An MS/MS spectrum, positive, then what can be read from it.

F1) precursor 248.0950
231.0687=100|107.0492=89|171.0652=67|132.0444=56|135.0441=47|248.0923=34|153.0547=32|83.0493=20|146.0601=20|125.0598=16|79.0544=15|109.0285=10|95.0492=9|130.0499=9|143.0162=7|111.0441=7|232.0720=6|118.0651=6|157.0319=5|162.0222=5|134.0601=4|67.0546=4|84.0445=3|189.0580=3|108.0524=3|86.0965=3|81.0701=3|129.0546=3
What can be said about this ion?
The ion is best explained as C10H18NO4S+. RT 1.3 min.
Assigned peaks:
- m/z 248.0923 precursor
- m/z 231.0687 C10H15O4S+ (NH3 lost)
- m/z 171.0652 C8H11O4+ (C2H7NS lost)
- m/z 162.0222 C5H8NO3S+ (C5H10O lost)
- m/z 157.0319 C7H9O2S+ (C3H9NO2 lost)
- m/z 153.0547 C8H9O3+ (C2H9NOS lost)
- m/z 146.0601 C9H8NO+
- m/z 143.0162 C6H7O2S+
- m/z 135.0441 C8H7O2+
- m/z 134.0601 C8H8NO+
- m/z 132.0444 C8H6NO+
- m/z 130.0499 C5H8NO3+
- m/z 125.0598 C7H9O2+
- m/z 118.0651 C8H8N+
- m/z 111.0441 C6H7O2+
- m/z 109.0285 C6H5O2+
- m/z 107.0492 C7H7O+
- m/z 95.0492 C6H7O+
- m/z 83.0493 C5H7O+
- m/z 79.0544 C6H7+
- m/z 67.0546 C5H7+

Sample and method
Sample origin: Homo sapiens
Mass spectrometer: Q Exactive
Sample: extract: methanol; material: urine; clinical group: healthy; method: C18 positive ESI, Q Exactive
Title: Amerindians UrbanizationGradient
